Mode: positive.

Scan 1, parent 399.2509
83.0857  27 [C6H11+]
98.9842  15 [H4O4P+]
101.0962  36 [C6H13O+ (*CCOCCCC)]
125.0000  6 [C2H6O4P+]
143.0105  15 [C2H8O5P+]
199.0731  100 [C6H16O5P+]
243.0995  3 [C8H20O6P+]
299.1621  41 [C12H28O6P+ (*OP(=O)(OCCOCCCC)OCCOCCCC)]
399.2511  8 [C18H40O7P+ (precursor)]
ID: Tri(butoxyethyl)phosphate, C18H39O7P, [M+H]+, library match (level 2). SMILES C(COCCCC)OP(=O)(OCCOCCCC)OCCOCCCC. Retention 10.4 min.

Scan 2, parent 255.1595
95.0856  4 [C7H11+]
109.1014  16 [C8H13+]
125.0964  4
137.0964  5 [C9H13O+]
139.0755  12 [C8H11O2+]
149.1325  11 [C11H17+]
151.1484  9 [C11H19+]
167.1435  7 [C11H19O+ loss of C3H4O3]
191.1433  3
193.1595  3
195.1383  100 [C12H19O2+ loss of C2H4O2]
255.1613  12 [C14H23O4+ (precursor)]
ID: Ion formula C14H23O4+; adduct and structure open. Retention 8.5 min.

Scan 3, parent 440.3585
85.1013  24 [C6H13+]
87.0442  6 [C4H7O2+]
89.0598  100 [C4H9O2+]
117.0910  4
133.0860  51 [C6H13O3+]
177.1123  17 [C8H17O4+]
229.2164  9 [C14H29O2+]
273.2426  4
283.1754  15 [C12H27O7+]
423.3319  23 [C22H47O7+ loss of NH3]
ID: Ion C22H50NO7+, likely [M+NH4]+ of C22H46O7; structure open. Retention 10.4 min.
Possible structures for C22H46O7 [M+NH4]+ (probability): CCCCCCCCCCOCCOCCOCCOCCOCCOCCO: 45%; CC(C)CCCCCCCOCCOCCOCCOCCOCCOCCO: 6%; something else: 49%

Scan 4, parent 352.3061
85.1014  22 [C6H13+]
87.9771  8
89.0598  100
107.0706  8 [C4H11O3+]
133.0860  45
151.0965  9 [C6H15O4+]
177.1124  13
195.1229  48 [C8H19O5+]
229.2167  5
237.9811  3
335.2796  50 [C18H39O5+ loss of NH3]
ID: Ion C18H42NO5+, likely [M+NH4]+ of C18H38O5; structure open. Likely class: Organooxygen compounds. Retention 10.4 min.
Possible structures for C18H38O5 [M+NH4]+ (probability): 2-[2-[2-(2-decoxyethoxy)ethoxy]ethoxy]ethanol, CCCCCCCCCCOCCOCCOCCOCCO: 37%; 2-[2-[2-[2-(8-methylnonoxy)ethoxy]ethoxy]ethoxy]ethanol, CC(C)CCCCCCCOCCOCCOCCOCCO: 5%; something else: 58%

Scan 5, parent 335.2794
85.1013  25 [C6H13+]
89.0598  100
99.1170  6 [C7H15+]
107.0703  7 [C4H11O3+]
116.0923  5
133.0859  34
149.0235  7
151.0969  7 [C6H15O4+]
195.1227  22 [C8H19O5+]
ID: Ion formula C18H39O5+; adduct and structure open. Likely class: Organooxygen compounds. Retention 10.4 min.

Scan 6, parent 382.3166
85.1013  23 [C6H13+]
87.0443  99 [C4H7O2+]
89.0598  100 [C4H9O2+]
118.0651  8
130.0870  3
133.0860  59 [C6H13O3+]
134.0964  7
144.0808  35
146.0977  4
151.0967  5 [C6H15O4+]
162.0915  61
177.1126  11 [C8H17O4+]
215.2007  6
220.1335  5
239.1491  24 [C10H23O6+]
259.2272  4
365.2899  42 [C19H41O6+ loss of NH3]
ID: Ion C19H44NO6+, likely [M+NH4]+ of C19H40O6; structure open. Likely class: Organooxygen compounds. Retention 10.1 min.
Possible structures for C19H40O6 [M+NH4]+ (probability): 3,6,9,12,15-Pentaoxatetracosan-1-ol, CCCCCCCCCOCCOCCOCCOCCOCCO: 30%; CC(C)CCCCCCOCCOCCOCCOCCOCCO: 5%; CCCCCC(C)CCOCCOCCOCCOCCOCCO: 3%; something else: 62%

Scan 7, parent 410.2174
87.0442  73 [C4H7O2+]
118.0650  7 [C8H8N+]
132.0446  10 [C8H6NO+]
132.0808  14 [C9H10N+]
133.0890  12 [C9H11N+•]
134.0604  4
144.0813  4
145.0887  4
146.0965  4 [C10H12N+]
162.0916  6 [C10H12NO+]
174.1280  82 [C12H16N+]
202.1227  100 [C13H16NO+]
220.1332  9 [C13H18NO2+]
248.1283  68 [C14H18NO3+]
278.1765  4 [C16H24NO3+]
306.1698  55 [C17H24NO4+]
364.2123  11 [C20H30NO5+ loss of CH2O2]
410.2200  20 [C21H32NO7+ (precursor)]
ID: Ion formula C21H32NO7+; adduct and structure open. Retention 9.4 min.

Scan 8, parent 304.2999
91.0543  40 [C7H7+]
212.2375  27 [C14H30N+ loss of C7H8]
304.3001  100 [C21H38N+ (precursor)]
ID: Ion formula C21H38N+; adduct and structure open. Retention 10.2 min.

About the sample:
MS platform: Q Exactive
Sample: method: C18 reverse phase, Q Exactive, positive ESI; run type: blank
Title: Lab ETNP 2017 and 2018
Tags: DOM, marine metabolomes
